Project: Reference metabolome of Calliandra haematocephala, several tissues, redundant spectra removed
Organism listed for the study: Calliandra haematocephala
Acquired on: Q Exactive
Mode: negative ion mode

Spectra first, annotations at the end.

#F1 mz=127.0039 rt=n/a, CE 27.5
55.0186/0.37 [C3H3O- loss of C2O3] 67.0302/0.17 82.0298/0.27 83.0138/0.41 [C4H3O2- loss of CO2] 89.0024/0.12 99.0087/1.00 [C4H3O3- loss of CO] 100.0124/0.12 109.0408/0.15 127.0037/0.55 [C5H3O4- (precursor)]
#F2 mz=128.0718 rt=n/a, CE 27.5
67.0190/0.02 [C4H3O- loss of C2H7NO] 68.9983/0.01 [C3HO2- loss of C3H9N] 71.0139/0.01 [C3H3O2- loss of C3H7N] 85.0295/0.01 [C4H5O2- loss of C2H5N] 128.0719/1.00 [C6H10NO2- (precursor)]
#F3 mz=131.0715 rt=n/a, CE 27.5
57.0346/0.05 [C3H5O- loss of C3H6O2] 69.0346/0.07 [C4H5O- loss of C2H6O2] 71.0139/0.07 [C3H3O2- loss of C3H8O] 73.0295/0.10 [C3H5O2- loss of C3H6O] 85.0295/0.29 [C4H5O2- loss of C2H6O] 85.0659/1.00 [C5H9O- loss of CH2O2] 87.0452/0.11 [C4H7O2- loss of C2H4O] 131.0714/0.37 [C6H11O3- (precursor)]
#F4 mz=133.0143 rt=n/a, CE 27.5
71.0138/0.96 [C3H3O2- loss of CH2O3] 72.9931/0.23 [C2HO3- loss of C2H4O2] 87.0090/0.06 [C3H3O3- loss of CH2O2] 89.0244/0.09 [C3H5O3- loss of CO2] 115.0037/1.00 [C4H3O4- loss of H2O] 133.0142/0.19 [C4H5O5- (precursor)]
#F5 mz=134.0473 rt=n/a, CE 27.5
69.9007/0.02 75.0087/0.04 92.0254/0.10 [C4H2N3- loss of CH2N2] 107.0363/0.40 [C4H3N4- loss of HCN] 116.0072/0.02 134.0472/1.00 [C5H4N5- (precursor)]
#F6 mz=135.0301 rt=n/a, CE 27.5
59.0138/0.13 [C2H3O2- acetate or sugar cross-ring ion] 71.0138/0.05 [C3H3O2- loss of CH2O2 + H2O] 72.9931/0.18 [C2HO3- loss of C2H6O2] 75.0087/1.00 [C2H3O3- loss of C2H4O2] 87.0087/0.26 [C3H3O3- loss of CH4O2] 89.0244/0.08 [C3H5O3- loss of CH2O2] 135.0299/0.30 [C4H7O5- (precursor)]
#F7 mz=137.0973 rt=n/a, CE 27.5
81.0346/0.08 [C5H5O- loss of C4H8] 93.0346/0.32 [C6H5O- loss of C3H8] 95.0867/0.07 [C7H11- loss of C2H2O] 121.0659/0.97 [C8H9O- loss of CH4] 122.0697/0.06 137.0972/1.00 [C9H13O- (precursor)]
#F8 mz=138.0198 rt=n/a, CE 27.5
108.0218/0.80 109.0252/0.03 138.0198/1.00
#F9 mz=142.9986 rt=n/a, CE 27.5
53.0031/0.23 [C3HO- loss of C2H2O4] 59.0138/0.08 [C2H3O2- loss of C3O3] 62.0069/0.03 68.9983/0.06 [C3HO2- loss of C2H2O3] 69.0346/0.05 71.0138/0.51 [C3H3O2- loss of C2O3] 71.0504/0.04 72.0089/0.05 72.9931/0.05 [C2HO3- loss of C3H2O2] 80.9981/0.09 [C4HO2- loss of CH2O3] 82.0299/0.13 87.0087/0.09 [C3H3O3- loss of C2O2] 96.9932/0.30 [C4HO3- loss of CH2O2] 98.0613/0.09 99.0091/0.03 [C4H3O3- loss of CO2] 99.0450/0.07 100.0404/0.07 102.0560/0.19 112.9881/0.38 [C4HO4- loss of CH2O] 115.0036/0.07 [C4H3O4- loss of CO] 124.9881/0.72 125.0241/0.11 126.0558/0.05 140.1689/0.04 140.9830/0.15 142.9986/1.00 [C5H3O5- (precursor)]
#F10 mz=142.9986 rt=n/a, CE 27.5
53.0031/0.31 [C3HO- loss of C2H2O4] 59.0137/0.04 [C2H3O2- loss of C3O3] 68.9982/0.06 [C3HO2- loss of C2H2O3] 71.0138/0.52 [C3H3O2- loss of C2O3] 72.0090/0.05 79.9906/0.04 80.9983/0.08 [C4HO2- loss of CH2O3] 87.0087/0.18 [C3H3O3- loss of C2O2] 96.9930/0.38 [C4HO3- loss of CH2O2] 98.0613/0.04 99.0091/0.03 [C4H3O3- loss of CO2] 99.0450/0.06 112.9880/0.42 [C4HO4- loss of CH2O] 115.0038/0.09 [C4H3O4- loss of CO] 120.9558/0.03 124.9881/0.77 125.0247/0.07 140.9830/0.17 142.9986/1.00 [C5H3O5- (precursor)]
#F11 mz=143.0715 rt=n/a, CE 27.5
69.0344/0.08 [C4H5O- loss of C3H6O2] 71.0137/0.08 [C3H3O2- loss of C4H8O] 72.9931/0.75 [C2HO3- loss of C5H10] 85.0294/0.07 [C4H5O2- loss of C3H6O] 97.0659/0.60 [C6H9O- loss of CH2O2] 98.0611/0.08 125.0242/0.08 125.0608/1.00 [C7H9O2- loss of H2O] 126.0641/0.07 143.0712/0.19 [C7H11O3- (precursor)]
#F12 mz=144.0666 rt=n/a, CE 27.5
58.0295/0.01 [C2H4NO- loss of C4H6O2] 59.0137/0.02 [C2H3O2- loss of C4H7NO] 69.0345/0.02 [C4H5O- loss of C2H5NO2] 70.0298/0.01 [C3H4NO- loss of C3H6O2] 71.0138/0.05 [C3H3O2- loss of C3H7NO] 72.0091/0.04 [C2H2NO2- loss of C4H8O] 82.0299/0.06 [C4H4NO- loss of C2H6O2] 83.0139/0.01 [C4H3O2- loss of C2H7NO] 87.0089/0.04 [C3H3O3- loss of C3H7N] 96.0453/0.02 [C5H6NO- loss of CH4O2] 98.0611/0.05 [C5H8NO- loss of CH2O2] 100.0402/0.03 [C4H6NO2- loss of C2H4O] 102.0561/0.20 [C4H8NO2- loss of C2H2O] 103.0595/0.01 110.9048/0.01 115.0039/0.02 125.0245/0.04 126.0558/0.02 [C6H8NO2- loss of H2O] 127.0035/0.02 142.0509/0.13 144.0666/1.00 [C6H10NO3- (precursor)]
#F13 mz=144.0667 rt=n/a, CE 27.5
69.0347/0.02 [C4H5O- loss of C2H5NO2] 71.0139/0.04 [C3H3O2- loss of C3H7NO] 72.0090/0.05 [C2H2NO2- loss of C4H8O] 80.0507/0.02 [C5H6N- loss of CH2O2 + H2O] 82.0299/0.04 [C4H4NO- loss of C2H6O2] 87.0088/0.03 [C3H3O3- loss of C3H7N] 88.0405/0.02 [C3H6NO2- loss of C3H4O] 96.0452/0.02 [C5H6NO- loss of CH4O2] 98.0612/0.05 [C5H8NO- loss of CH2O2] 99.0092/0.01 [C4H3O3- loss of C2H7N] 100.0401/0.02 [C4H6NO2- loss of C2H4O] 100.0769/0.02 [C5H10NO- loss of CO2] 102.0561/0.28 [C4H8NO2- loss of C2H2O] 115.0038/0.02 125.0244/0.05 126.0559/0.02 [C6H8NO2- loss of H2O] 127.9830/0.02 142.0510/0.13 144.0666/1.00 [C6H10NO3- (precursor)]
#F14 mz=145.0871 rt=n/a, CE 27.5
99.0816/1.00 [C6H11O- loss of CH2O2] 145.0871/0.32 [C7H13O3- (precursor)]
#F15 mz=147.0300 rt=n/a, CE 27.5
57.0344/0.27 [C3H5O- loss of C2H2O4] 59.0137/0.22 [C2H3O2- acetate or sugar cross-ring ion] 71.0138/0.09 71.0500/0.07 75.0086/0.05 85.0295/0.65 [C4H5O2- loss of CH2O3] 87.0088/1.00 [C3H3O3- loss of C2H4O2] 92.0504/0.13 101.0607/0.05 103.0400/0.07 [C4H7O3- loss of CO2] 119.0330/0.04 120.0457/0.08 129.0194/0.14 [C5H5O4- loss of H2O] 130.0296/0.05 131.0375/0.05 147.0303/0.30 [C5H7O5- (precursor)]
#F16 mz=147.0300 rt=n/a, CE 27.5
57.0344/0.27 [C3H5O- loss of C2H2O4] 59.0138/0.30 [C2H3O2- loss of C3H4O3] 71.0138/0.17 [C3H3O2- loss of C2H4O3] 71.0502/0.13 72.9930/0.08 [C2HO3- loss of C3H6O2] 75.0087/0.09 [C2H3O3- loss of C3H4O2] 85.0295/0.69 [C4H5O2- loss of CH2O3] 87.0087/1.00 [C3H3O3- loss of C2H4O2] 92.0505/0.22 99.0087/0.05 [C4H3O3- loss of CH4O2] 101.0609/0.10 103.0400/0.09 [C4H7O3- loss of CO2] 103.0595/0.04 107.0361/0.04 119.0330/0.05 120.0457/0.13 129.0192/0.14 [C5H5O4- loss of H2O] 130.0301/0.09 131.0377/0.09 147.0304/0.32 [C5H7O5- (precursor)]
#F17 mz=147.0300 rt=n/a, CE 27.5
55.0188/0.05 [C3H3O- loss of C2H4O4] 57.0343/0.15 [C3H5O- loss of C2H2O4] 59.0138/0.94 [C2H3O2- loss of C3H4O3] 68.0503/0.05 68.9983/0.05 [C3HO2- loss of C2H6O3] 71.0138/1.00 [C3H3O2- loss of C2H4O3] 72.9929/0.19 [C2HO3- loss of C3H6O2] 73.9777/0.05 75.0087/0.38 [C2H3O3- loss of C3H4O2] 83.0135/0.06 [C4H3O2- loss of CH2O2 + H2O] 85.0296/0.26 [C4H5O2- loss of CH2O3] 87.0086/0.12 [C3H3O3- loss of C2H4O2] 89.0246/0.10 [C3H5O3- loss of C2H2O2] 99.0087/0.53 [C4H3O3- loss of CH4O2] 101.0242/0.06 [C4H5O3- loss of CH2O2] 102.0559/0.27 103.0593/0.82 111.0088/0.06 [C5H3O3- loss of 2 H2O] 129.0190/0.11 [C5H5O4- loss of H2O] 129.0389/0.31 147.0299/0.08 [C5H7O5- (precursor)]
#F18 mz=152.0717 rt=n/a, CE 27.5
78.9591/0.07 80.9652/0.02 83.0139/0.02 [C4H3O2- loss of C4H7N] 108.0220/0.03 108.0456/0.02 [C6H6NO- loss of C2H4O] 109.0296/0.18 [C6H5O2- loss of C2H5N] 110.0011/0.03 122.0374/0.56 [C7H6O2-•] 123.0464/0.06 124.0167/0.05 125.0008/0.03 137.0246/0.09 137.9960/0.03 152.0717/1.00 [C8H10NO2- (precursor)]
#F19 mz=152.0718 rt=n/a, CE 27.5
122.0374/0.64 [C7H6O2-•] 123.0463/0.05 [C7H7O2- loss of CH3N] 124.0166/0.04 137.0245/0.07 152.0717/1.00 [C8H10NO2- (precursor)]
#F20 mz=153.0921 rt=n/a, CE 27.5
95.0503/0.08 [C6H7O- loss of C3H6O] 97.0296/0.09 [C5H5O2- loss of C4H8] 109.0295/0.10 [C6H5O2- loss of C3H8] 109.0660/0.10 [C7H9O- loss of C2H4O] 111.0451/0.04 [C6H7O2- loss of C3H6] 122.0375/0.06 123.0817/0.08 [C8H11O- loss of CH2O] 135.0818/0.04 [C9H11O- loss of H2O] 136.0530/0.08 138.0687/1.00 [C8H10O2-•] 139.0719/0.05 153.0921/0.36 [C9H13O2- (precursor)]
#F21 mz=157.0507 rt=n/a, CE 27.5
113.0609/1.00 [C6H9O2- loss of CO2] 157.0505/0.09 [C7H9O4- (precursor)]
#F22 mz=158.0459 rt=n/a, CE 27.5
57.0345/0.06 [C3H5O-] 69.0346/0.08 [C4H5O- loss of C2H3NO3] 71.0138/0.05 [C3H3O2- loss of C3H5NO2] 84.0455/0.14 [C4H6NO- loss of C2H2O3] 85.0296/0.05 [C4H5O2- loss of C2H3NO2] 86.0612/1.00 [C4H8NO- loss of C2O3] 96.0455/0.78 [C5H6NO- loss of CH2O3] 97.0296/0.08 [C5H5O2- loss of CH3NO2] 112.0405/0.81 [C5H6NO2- loss of CH2O2] 114.0561/0.23 [C5H8NO2- loss of CO2] 116.0718/0.37 158.0460/0.37 [C6H8NO4- (precursor)]

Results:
F1 (127.0039): C5H3O4-; most likely C5H4O4 as [M-H]-. No structure assigned. (p = 0.94).
Structure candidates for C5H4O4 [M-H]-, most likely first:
  2,5-dioxopent-3-enoic acid, O=CC=CC(=O)C(=O)O: 0.13
  3-hydroxy-4-methylfuran-2,5-dione, CC1=C(O)C(=O)OC1=O: 0.09
  none of these: 0.78
F2 (128.0718): Composition C6H10NO2-; not identified further.
F3 (131.0715): Composition C6H11O3-; not identified further. (p = 1.00)
F4 (133.0143): Composition C4H5O5-; not identified further. Class: Hydroxy acids and derivatives. (p = 1.00)
F5 (134.0473): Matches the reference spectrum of Adenine. Formula C5H5N5, ion [M-H]-, structure Nc1ncnc2[nH]cnc12.
F6 (135.0301): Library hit: Threonic acid; C4H8O5; [M-H]-; O=C(O)C(O)C(O)CO. Class: Organic oxygen compounds > Organooxygen compounds.
F7 (137.0973): C9H13O-; most likely C9H14O as [M-H]-. No structure assigned.
Structure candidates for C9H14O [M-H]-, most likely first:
  5,5-dimethyl-3-methylidenecyclohexen-1-ol, C=C1C=C(O)CC(C)(C)C1: 0.40
  4-propan-2-ylcyclohexa-1,3-dien-1-ol, CC(C)C1=CC=C(O)CC1: 0.13
  4-tert-butylcyclopenta-1,3-dien-1-ol, CC(C)(C)C1=CC=C(O)C1: 0.03
  none of these: 0.44
F8 (138.0198): Ion C6H4NO3-; neutral C6H5NO3, RDBE 5; structure open.
F9 (142.9986): Composition C5H3O5-; not identified further. (p = 1.00)
F10 (142.9986): Composition C5H3O5-; not identified further.
F11 (143.0715): Composition C7H11O3-; not identified further.
F12 (144.0666): Composition C6H10NO3-; not identified further. Class: Carboxylic acids and derivatives.
F13 (144.0667): Composition C6H10NO3-; not identified further. Class: Carboxylic acids and derivatives. (p = 1.00)
F14 (145.0871): Composition C7H13O3-; not identified further. (p = 1.00)
F15 (147.0300): Citramalic acid, C5H8O5, [M-H]-, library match (level 2). SMILES CC(O)(CC(=O)O)C(=O)O
F16 (147.0300): Composition C5H7O5-; not identified further.
F17 (147.0300): Composition C5H7O5-; not identified further.
F18 (152.0717): Composition C8H10NO2-; not identified further.
F19 (152.0718): C8H11NO2, seen as [M-H]-. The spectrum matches Dopamine, NCCc1ccc(O)c(O)c1 (MSI level 2).
F20 (153.0921): C9H13O2-; most likely C9H14O2 as [M-H]-. No structure assigned. Class: Organooxygen compounds.
Structure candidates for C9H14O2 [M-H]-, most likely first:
  CC1=C(O)C(=O)CC(C)(C)C1: 0.17
  2-hydroxy-4-methyl-3-propylcyclopent-2-en-1-one, CCCC1=C(O)C(=O)CC1C: 0.07
  2-hydroxy-3-methyl-4-propylcyclopent-2-en-1-one, CCCC1CC(=O)C(O)=C1C: 0.06
  2-hydroxy-3-methyl-4-propan-2-ylcyclopent-2-en-1-one, CC1=C(O)C(=O)CC1C(C)C: 0.05
  5-ethyl-2-hydroxy-3,4-dimethylcyclopent-2-en-1-one, CCC1C(=O)C(O)=C(C)C1C: 0.05
  none of these: 0.60
F21 (157.0507): C7H9O4-; most likely C7H10O4 as [M-H]-. No structure assigned.
Structure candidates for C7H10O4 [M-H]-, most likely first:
  2-ethylpent-2-enedioic acid, CCC(=CCC(=O)O)C(=O)O: 0.08
  hept-2-enedioic acid, O=C(O)C=CCCCC(=O)O: 0.06
  none of these: 0.86
F22 (158.0459): Composition C6H8NO4-; not identified further.
